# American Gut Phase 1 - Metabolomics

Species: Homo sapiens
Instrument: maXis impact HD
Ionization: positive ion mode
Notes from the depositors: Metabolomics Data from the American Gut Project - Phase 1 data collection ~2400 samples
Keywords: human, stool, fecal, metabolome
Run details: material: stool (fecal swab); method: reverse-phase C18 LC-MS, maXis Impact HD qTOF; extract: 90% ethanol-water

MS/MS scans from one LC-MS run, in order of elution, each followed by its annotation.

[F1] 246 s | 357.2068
strong (>30%): 339.1962 [C22H27O3+ (H2O lost)] 311.2012 [C21H27O2+ (CH2O2 lost)]
medium (5-30%): 121.0654 [C8H9O+] 293.1910 [C21H25O+ (CH2O2 + H2O lost)] 340.1987 265.1588 [C19H21O+ (C3H8O3 lost)] 147.0813 [C10H11O+] 135.0811 [C9H11O+] 253.1599 [C18H21O+ (C4H8O3 lost)] 225.1281 [C16H17O+ (C6H12O3 lost)] 177.1278 [C12H17O+ (C10H12O3 lost)] 173.0973 [C12H13O+ (C10H16O3 lost)] 357.2075 [C22H29O4+ (precursor)] 203.1442 [C14H19O+ (C8H10O3 lost)] 161.0964 [C11H13O+ (C11H16O3 lost)] 312.2040 159.0817 [C11H11O+ (C11H18O3 lost)] 241.1239 [C16H17O2+ (C6H12O2 lost)]
ID: Ion formula C22H29O4+; adduct and structure open. Likely class: Steroids and steroid derivatives. Confidence 1.00.

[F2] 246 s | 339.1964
strong (>30%): 339.1960 [C22H27O3+ (precursor)] 121.0658 [C8H9O+] 147.0806 [C10H11O+ (C12H16O2 lost)] 265.1611 [C19H21O+ (C3H6O2 lost)] 311.2011 [C21H27O2+ (CO lost)] 293.1909 [C21H25O+ (CH2O2 lost)] 173.0973 [C12H13O+ (C10H14O2 lost)]
medium (5-30%): 135.0817 [C9H11O+] 171.0816 [C12H11O+ (C10H16O2 lost)] 177.1275 [C12H17O+ (C10H10O2 lost)] 253.1587 [C18H21O+ (C4H6O2 lost)] 225.1281 [C16H17O+ (C6H10O2 lost)] 159.1172 [C12H15+ (C10H12O3 lost)] 133.1027 159.0819 [C11H11O+ (C11H16O2 lost)] 109.1011 [C8H13+] 161.0955 189.1289 [C13H17O+ (C9H10O2 lost)]
ID: Ion formula C22H27O3+; adduct and structure open. Likely class: Steroids and steroid derivatives. Confidence 1.00. May be an in-source fragment of F1.

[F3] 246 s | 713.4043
strong (>30%): 357.2066 [C22H29O4+] 339.1960 [C22H27O3+]
medium (5-30%): 358.2104 311.2015 [C21H27O2+] 340.1995 293.1910 [C21H25O+] 265.1598 [C19H21O+] 121.0656 [C8H9O+] 147.0812 [C10H11O+] 225.1282 [C16H17O+] 135.0816 [C9H11O+] 173.0977 [C12H13O+] 253.1599 [C18H21O+]
weak (<5%): 312.2059 177.1285 [C12H17O+] 267.1736 [C19H23O+] 203.1441 359.2111
ID: Ion formula C44H57O8+; adduct and structure open. Likely class: Steroids and steroid derivatives. Confidence 0.94.

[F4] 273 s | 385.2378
strong (>30%): 367.2272 [C24H31O3+ (H2O lost)] 121.0655 [C8H9O+]
medium (5-30%): 349.2172 [C24H29O2+ (2 H2O lost)] 173.0959 [C12H13O+] 321.2214 [C23H29O+ (CH2O2 + H2O lost)] 147.0813 [C10H11O+] 135.0809 [C9H11O+] 368.2318 331.2046 [C24H27O+ (3 H2O lost)] 385.2377 [C24H33O4+ (precursor)] 171.0813 [C12H11O+] 337.2157 [C23H29O2+ (CH4O2 lost)] 207.1390 [C13H19O2+ (C11H14O2 lost)] 187.1485 [C14H19+ (C10H14O4 lost)] 159.0789 225.1293 [C16H17O+ (C8H16O3 lost)] 339.2292 233.1525
ID: Ion formula C24H33O4+; adduct and structure open. Likely class: Steroids and steroid derivatives. Confidence 0.99.

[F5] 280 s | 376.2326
strong (>30%): 239.1652 [C14H23O3+ (C4H11NO4 lost)] 299.1871 [C16H27O5+ (C2H7NO2 lost)] 121.1027 [C9H13+] 161.1329 [C12H17+] 179.1444 [C12H19O+ (C6H15NO6 lost)]
medium (5-30%): 119.0859 [C9H11+] 133.1041 301.1625 97.0632 105.0709 [C8H9+] 149.0986 125.0965 [C8H13O+] 240.1657 162.1356 376.2318 [C18H34NO7+ (precursor)] 180.1516 133.0856 155.9753
ID: Likely formula C18H30O7 ([M+NH4]+, ion C18H34NO7+). Confidence 0.94.

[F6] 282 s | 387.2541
strong (>30%): 369.2443 [C24H33O3+ (H2O lost)] 387.2536 [C24H35O4+ (precursor)] 323.2385 [C23H31O+ (CH2O2 + H2O lost)]
medium (5-30%): 351.2324 [C24H31O2+ (2 H2O lost)] 370.2478 97.0653 [C6H9O+] 324.2421 333.2225 [C24H29O+ (3 H2O lost)] 109.0653 [C7H9O+] 385.2338 199.1500 [C15H19+ (C9H16O4 lost)]
weak (<5%): 371.2537 147.0824 273.1822 227.1451 209.1317 311.2028 352.2420
ID: Ion formula C24H35O4+; adduct and structure open. Likely class: Steroids and steroid derivatives. Confidence 1.00.

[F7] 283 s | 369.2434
strong (>30%): 369.2429 [C24H33O3+ (precursor)] 323.2387 [C23H31O+ (CH2O2 lost)]
medium (5-30%): 351.2334 [C24H31O2+ (H2O lost)] 324.2413 333.2218 [C24H29O+ (2 H2O lost)]
weak (<5%): 352.2401 305.2262 [C23H29+ (CH2O2 + H2O lost)] 311.2007 [C21H27O2+ (C3H6O lost)] 145.1007 [C11H13+] 209.1329 [C16H17+ (C8H16O3 lost)] 133.1007 367.2080 367.1788 147.0794 227.1439 123.0826 293.1956 159.1181
ID: Ion formula C24H33O3+; adduct and structure open. Confidence 0.99. Possibly an in-source product of F6.

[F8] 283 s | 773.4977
strong (>30%): 387.2526 [C24H35O4+] 369.2435 [C24H33O3+]
medium (5-30%): 388.2578 323.2379 [C23H31O+] 351.2330 [C24H31O2+] 370.2485
weak (<5%): 389.2661 333.2240 [C24H29O+] 324.2410 352.2378 371.2472 293.1881
ID: Ion formula C48H69O8+; adduct and structure open. Likely class: Steroids and steroid derivatives. Confidence 0.93.

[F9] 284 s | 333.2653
strong (>30%): 279.2325 [C18H31O2+ (3 H2O lost)]
medium (5-30%): 297.2427 [C18H33O3+ (2 H2O lost)] 261.2209 [C18H29O+ (H8O4 lost)] 280.2393 183.1428 137.1366 127.1129 [C8H15O+] 181.1240 [C11H17O2+ (C7H20O3 lost)] 81.0725 145.1249 133.1033 135.1162 [C10H15+ (C8H22O5 lost)] 187.1313 195.1417 217.1468 95.0868 [C7H11+] 201.1499 [C11H21O3+ (C7H16O2 lost)] 113.0921
ID: Likely formula C18H36O5 ([M+H]+, ion C18H37O5+). Likely class: Fatty Acyls. Confidence 0.94.
Structure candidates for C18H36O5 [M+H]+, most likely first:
  10,11,12-trihydroxyoctadecanoic acid, CCCCCCC(O)C(O)C(O)CCCCCCCCC(=O)O, p=0.09
  9,11,12-trihydroxyoctadecanoic acid, CCCCCCC(O)C(O)CC(O)CCCCCCCC(=O)O, p=0.04
  9,10,12-trihydroxyoctadecanoic acid, CCCCCCC(O)CC(O)C(O)CCCCCCCC(=O)O, p=0.04
  Isophloionolic acid, O=C(O)CCCCCCCC(O)C(O)CCCCCCCCO, p=0.03
  something else, p=0.80

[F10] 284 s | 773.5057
strong (>30%): 387.2537 [C24H35O4+] 369.2434 [C24H33O3+]
medium (5-30%): 388.2565 323.2402 [C23H31O+] 370.2464 389.2623 351.2312 [C24H31O2+] 324.2436
weak (<5%): 255.1779 333.2231 147.1195 311.2012 352.2419 227.1420 131.0860
ID: Ion formula C48H69O8+; adduct and structure open. Likely class: Steroids and steroid derivatives. Confidence 0.93.

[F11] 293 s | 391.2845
strong (>30%): 373.2754 [C24H37O3+ (H2O lost)] 355.2641 [C24H35O2+ (2 H2O lost)] 327.2684 [C23H35O+ (CH2O2 + H2O lost)] 391.2833 [C24H39O4+ (precursor)]
medium (5-30%): 374.2788 389.2649 337.2529 [C24H33O+ (3 H2O lost)] 309.2578 [C23H33+ (CH6O4 lost)] 161.1325 [C12H17+] 147.1168 [C11H15+] 215.1807 [C16H23+ (C8H16O4 lost)] 356.2666 159.1163 [C12H15+] 201.1645 [C15H21+ (C9H18O4 lost)] 199.1488 [C15H19+ (C9H20O4 lost)] 371.2583 227.1830 310.2617
ID: Ion formula C24H39O4+; adduct and structure open. Likely class: Steroids and steroid derivatives. Confidence 1.00.

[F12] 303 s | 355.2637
strong (>30%): 355.2668 [C24H35O2+ (precursor)] 309.2590 [C23H33+ (CH2O2 lost)] 145.1018 [C11H13+]
medium (5-30%): 159.1165 [C12H15+ (C12H20O2 lost)] 199.1455 146.1058 170.1101 [C13H14+•] 213.1656 [C16H21+ (C8H14O2 lost)] 310.2615 311.2741 [C23H35+ (CO2 lost)] 153.0917 [C9H13O2+] 185.1340 [C14H17+ (C10H18O2 lost)] 99.0625 226.1384 259.1767 281.1849 309.1614 318.2100
ID: Ion formula C24H35O2+; adduct and structure open. Confidence 0.94.

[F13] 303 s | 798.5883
strong (>30%): 391.2858 [C24H39O4+] 413.2675 [C26H37O4+] 373.2735 [C24H37O3+] 408.3165
medium (5-30%): 392.2854 355.2634 [C24H35O2+] 309.2598 [C23H33+] 374.2776 409.3110 [C28H41O2+] 310.2654 356.2705 337.2503 431.2726 [C33H35+] 414.2706 145.1005
weak (<5%): 393.2977 199.1340 [C11H19O3+] 335.9202
ID: Ion formula C48H80NO8+; adduct and structure open. Another ion of the same compound would help confirm this. Confidence 0.94.

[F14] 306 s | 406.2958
strong (>30%): 371.2594 [C24H35O3+ (H2O + NH3 lost)] 389.2701 [C24H37O4+ (NH3 lost)] 325.2536 [C23H33O+ (CH7NO3 lost)]
medium (5-30%): 372.2641 147.1175 [C11H15+] 353.2493 [C24H33O2+ (2 H2O + NH3 lost)] 335.2373 [C24H31O+ (H9NO3 lost)] 326.2549 406.2962 [C24H40NO4+ (precursor)] 390.2723 145.1021 [C11H13+] 307.2441 [C23H31+ (CH9NO4 lost)] 199.1512 197.1354 213.1660 [C16H21+ (C8H19NO4 lost)] 354.2534
weak (<5%): 159.1179 [C12H15+] 229.1620
ID: Ion formula C24H40NO4+; adduct and structure open. Likely class: Steroids and steroid derivatives. Confidence 1.00.

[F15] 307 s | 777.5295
strong (>30%): 371.2593 [C24H35O3+] 389.2695 [C24H37O4+] 325.2539 [C23H33O+]
medium (5-30%): 372.2635 390.2730 353.2481 [C24H33O2+] 326.2567 147.1178 [C11H15+] 335.2371 [C24H31O+]
weak (<5%): 199.1499 [C15H19+] 213.1659 [C16H21+] 307.2421 391.2780 354.2504 373.2652 211.1497 145.1019 165.1282
ID: Ion formula C48H73O8+; adduct and structure open. Likely class: Steroids and steroid derivatives. Confidence 1.00.

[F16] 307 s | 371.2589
strong (>30%): 371.2596 [C24H35O3+ (precursor)] 325.2536 [C23H33O+ (CH2O2 lost)] 147.1174 [C11H15+]
medium (5-30%): 353.2492 [C24H33O2+ (H2O lost)] 145.1031 326.2572 307.2435 [C23H31+ (CH2O2 + H2O lost)] 199.1486 [C15H19+ (C9H16O3 lost)] 335.2373 [C24H31O+ (2 H2O lost)] 197.1334 [C15H17+ (C9H18O3 lost)] 354.2495 159.1170 [C12H15+] 211.1496 [C16H19+ (C8H16O3 lost)] 161.1341 [C12H17+] 213.1643 [C16H21+ (C8H14O3 lost)] 243.1367 133.1015 165.1274 [C11H17O+]
ID: Ion formula C24H35O3+; adduct and structure open. Likely class: Steroids and steroid derivatives. Possibly formed in the source. Confidence 1.00.

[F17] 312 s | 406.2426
strong (>30%): 149.1335 [C11H17+] 329.1971 [C17H29O6+ (C2H7NO2 lost)]
medium (5-30%): 389.2690 371.2611 325.2547 189.1651 [C14H21+] 93.0699 [C7H9+] 209.1569 353.2498 269.1790 [C18H23NO+•] 121.1040 372.2641 330.1995 150.1368 327.2181 [C18H31O5+ (CH5NO3 lost)] 267.1972 [C16H27O3+ (C3H9NO5 lost)] 147.1154 133.1001
ID: Likely formula C19H32O8 ([M+NH4]+, ion C19H36NO8+). Likely class: Carboxylic acids and derivatives. Confidence 0.96.

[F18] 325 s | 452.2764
strong (>30%): 311.2608 [C19H35O3+ (C2H8NO4P lost)] 405.1613
medium (5-30%): 452.2781 [C21H43NO7P+ (precursor)] 423.1732 445.1566 312.2618 406.1593 421.1441 171.1479 391.2235 [C19H36O6P+ (C2H7NO lost)] 251.0841 434.2755 240.9794 428.1441 145.0528 117.0706 [C9H9+] 435.2729 133.0670
ID: [M+H]+ of LPE 16:1, C21H42NO7P (rule-based lipid annotation).

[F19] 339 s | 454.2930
strong (>30%): 313.2755 [C19H37O3+ (C2H8NO4P lost)] 199.1697 [C12H23O2+]
medium (5-30%): 314.2772 437.3113 200.1747 85.1031 282.2773 454.2935 [C21H45NO7P+ (precursor)]
weak (<5%): 95.0868 [C7H11+] 97.1019 419.1794 430.2021 451.2192 199.1331 133.0864 438.3153 452.2298 89.0607
ID: lysophosphatidylethanolamine; LPE 16:0; C21H44NO7P; [M+H]+. The spectrum gives chain length, not branching or attachment site.

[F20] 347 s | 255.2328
strong (>30%): 237.2225 [C16H29O+ (H2O lost)] 219.2122 [C16H27+ (2 H2O lost)] 153.1288 [C10H17O+ (C6H14O lost)] 83.0863 [C6H11+ (C10H20O2 lost)] 238.2274
medium (5-30%): 139.1137 123.1159 163.1477 121.1017 [C9H13+ (C7H18O2 lost)] 136.9328 149.1320 135.1164 [C10H15+ (C6H16O2 lost)] 115.0769 [C6H11O2+ (C10H20 lost)] 255.2328 [C16H31O2+ (precursor)] 81.0698 [C6H9+ (C10H22O2 lost)] 122.1054 97.0666 109.1035
ID: Ion formula C16H31O2+; adduct and structure open. Confidence 1.00.

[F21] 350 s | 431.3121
strong (>30%): 326.2693 [C19H36NO3+ (C3H7NO3 lost)] 413.3025 [C22H41N2O5+ (H2O lost)] 106.0512 [C3H8NO3+] 145.0624 [C5H9N2O3+]
medium (5-30%): 298.2755 [C18H36NO2+ (C4H7NO4 lost)] 163.0740 251.2358 431.3137 [C22H43N2O6+ (precursor)] 327.2728 414.2959 280.2668 355.2528 217.1956 [C16H25+] 357.2269 [C19H33O6+ (C3H10N2 lost)] 299.2789 116.0338 [C4H6NO3+] 297.2092 308.2644
ID: Likely formula C22H42N2O6 ([M+H]+, ion C22H43N2O6+). Likely class: Carboxylic acids and derivatives. Confidence 0.96.
Structure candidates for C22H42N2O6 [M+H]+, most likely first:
  N-3-hydroxy-13-methyl-hexadecanoyl glycyl-serine, CC(C)CCCCCCCCCCCC(O)CC(=O)NCC(=O)NC(CO)C(=O)O, p=0.46
  CCCCCCCCCCCCCCC(O)CC(=O)NCC(=O)NC(CO)C(=O)O (in silico), p=0.04
  something else, p=0.50

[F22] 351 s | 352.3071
strong (>30%): 195.1240 [C8H19O5+ (C10H23N lost)] 335.2798 [C18H39O5+ (NH3 lost)] 89.0601
medium (5-30%): 133.0867 336.2844 177.1135 196.1260
weak (<5%): 95.0862 85.1021 86.1024 151.0967 134.0905 335.3449 308.7233 107.0709 141.1640
ID: Likely formula C18H38O5 ([M+NH4]+, ion C18H42NO5+). Likely class: Organooxygen compounds. Confidence 0.98.
Structure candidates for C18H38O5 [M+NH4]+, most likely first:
  2-[2-[2-(2-decoxyethoxy)ethoxy]ethoxy]ethanol, CCCCCCCCCCOCCOCCOCCOCCO, p=0.49
  2-[2-[2-[2-(2-methylnonoxy)ethoxy]ethoxy]ethoxy]ethanol, CCCCCCCC(C)COCCOCCOCCOCCO, p=0.06
  2-[2-[2-[2-(8-methylnonoxy)ethoxy]ethoxy]ethoxy]ethanol, CC(C)CCCCCCCOCCOCCOCCOCCO, p=0.06
  2-[2-[2-[2-(2-propylheptoxy)ethoxy]ethoxy]ethoxy]ethanol, CCCCCC(CCC)COCCOCCOCCOCCO, p=0.04
  something else, p=0.35

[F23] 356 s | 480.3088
strong (>30%): 339.2903 [C21H39O3+ (C2H8NO4P lost)] 480.3068 [C23H47NO7P+ (precursor)]
medium (5-30%): 340.2949 462.2971 [C23H45NO6P+ (H2O lost)] 308.2933 419.2566 [C21H40O6P+ (C2H7NO lost)] 463.3046 216.0653
weak (<5%): 95.0869 83.0871 265.2619 198.0526 341.2979 420.2666 309.2980 155.0103
ID: Level 3: LPE 18:1 | C23H46NO7P | [M+H]+.

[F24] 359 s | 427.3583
strong (>30%): 111.0813 [C7H11O+] 427.3543 [C29H47O2+ (precursor)]
medium (5-30%): 201.1637 [C15H21+] 369.3116 135.1169 [C10H15+] 161.1339 [C12H17+] 123.1179 [C9H15+] 175.1482 [C13H19+] 385.1868 147.1160 177.1678 148.1167 190.1662 159.1176 [C12H15+] 425.2919 309.1435 425.2549 105.0774
ID: Ion formula C29H47O2+; adduct and structure open. Confidence 0.94.
Structure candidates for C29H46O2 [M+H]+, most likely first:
  (3beta,23E)-3-Hydroxy-27-norcycloart-23-en-25-one, CC(=O)C=CCC(C)C1CCC2(C)C3CCC4C(C)(C)C(O)CCC45CC35CCC12C, p=0.14
  CC1=C2CCC3(C)C(CCC4C5C(C(C)C)CCC5(CO)CCC43C)C2(C)CCC1=O, p=0.10
  COC1CC2C3CCC(C(C)C(=O)C=C(C)C(C)C)C3(C)CCC2C2(C)CCC3CC312, p=0.05
  3b-acetoxycholest-5,24-diene, CC(=O)OC1CCC2(C)C(=CCC3C2CCC2(C)C(C(C)CCC=C(C)C)CCC32)C1, p=0.05
  something else, p=0.66

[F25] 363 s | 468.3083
strong (>30%): 327.2916 [C20H39O3+ (C2H8NO4P lost)] 328.2928 468.3068 [C22H47NO7P+ (precursor)]
medium (5-30%): 353.1628 296.2968 [C19H38NO+ (C3H9O6P lost)] 347.2205 407.2582 [C20H40O6P+ (C2H7NO lost)] 85.1011 [C6H13+] 450.3052 149.1308 216.0632 [C5H15NO6P+] 110.1002 155.0118 [C3H8O5P+] 465.4092 165.0947 182.0850 451.3036 465.2992
ID: Lipid: LPE 17:0 (C22H46NO7P, [M+H]+).

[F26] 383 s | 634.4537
strong (>30%): 634.4521 [C33H64NO10+ (precursor)]
medium (5-30%): 617.4257 [C33H61O10+ (NH3 lost)] 133.0871 89.0612 291.2325 [C19H31O2+] 247.2093 618.4275 177.1163 [C11H15NO+•] 557.3265 121.0653 [C8H9O+]
weak (<5%): 165.0894 631.4170 147.0793 85.1006 [C6H13+] 257.2278 [C19H29+] 491.2937 135.1187 175.0981 [C8H15O4+]
ID: Ion formula C33H64NO10+; adduct and structure open. Confidence 1.00.

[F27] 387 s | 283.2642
strong (>30%): 265.2533 [C18H33O+ (H2O lost)] 247.2428 [C18H31+ (2 H2O lost)] 135.1178 [C10H15+ (C8H20O2 lost)] 83.0860 [C6H11+] 97.1016 [C7H13+ (C11H22O2 lost)] 149.1330 [C11H17+ (C7H18O2 lost)] 139.1124 [C9H15O+ (C9H20O lost)] 85.1018 [C6H13+ (C12H22O2 lost)]
medium (5-30%): 121.1018 [C9H13+ (C9H22O2 lost)] 153.1280 [C10H17O+ (C8H18O lost)] 163.1494 125.0965 [C8H13O+ (C10H22O lost)] 167.1437 [C11H19O+ (C7H16O lost)] 195.1757 [C13H23O+ (C5H12O lost)] 181.1592 [C12H21O+ (C6H14O lost)] 177.1644 266.2574 95.0857 [C7H11+ (C11H24O2 lost)]
ID: Ion formula C18H35O2+; adduct and structure open. Confidence 1.00.

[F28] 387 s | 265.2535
strong (>30%): 265.2534 [C18H33O+ (precursor)] 247.2430 [C18H31+ (H2O lost)]
medium (5-30%): 97.1013 [C7H13+ (C11H20O lost)] 135.1171 [C10H15+ (C8H18O lost)] 83.0863 [C6H11+ (C12H22O lost)] 121.1015 [C9H13+ (C9H20O lost)] 248.2472 109.1021 [C8H13+ (C10H20O lost)] 95.0855 [C7H11+ (C11H22O lost)] 149.1330 [C11H17+ (C7H16O lost)] 123.1175 [C9H15+ (C9H18O lost)] 163.1494 [C12H19+ (C6H14O lost)] 81.0693 [C6H9+ (C12H24O lost)] 111.1167 [C8H15+ (C10H18O lost)] 93.0702 [C7H9+ (C11H24O lost)]
weak (<5%): 191.1808 [C14H23+ (C4H10O lost)] 177.1639 [C13H21+ (C5H12O lost)] 107.0876
ID: Ion formula C18H33O+; adduct and structure open. Likely class: Fatty Acyls. Confidence 1.00.

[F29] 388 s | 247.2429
strong (>30%): 247.2429 [C18H31+ (precursor)]
medium (5-30%): 135.1177 [C10H15+ (C8H16 lost)] 121.1008 [C9H13+ (C9H18 lost)] 95.0863 [C7H11+ (C11H20 lost)] 93.0715 81.0717 163.1478 [C12H19+ (C6H12 lost)] 149.1329 [C11H17+ (C7H14 lost)] 124.0879 177.1644 [C13H21+ (C5H10 lost)] 107.0853 [C8H11+ (C10H20 lost)] 109.1021 [C8H13+ (C10H18 lost)] 136.1243 205.1946 [C15H25+ (C3H6 lost)]
weak (<5%): 151.1494 [C11H19+ (C7H12 lost)] 191.1796 [C14H23+ (C4H8 lost)] 165.1643 [C12H21+ (C6H10 lost)] 79.0535 [C6H7+ (C12H24 lost)]
ID: Ion formula C18H31+; adduct and structure open. Confidence 1.00.
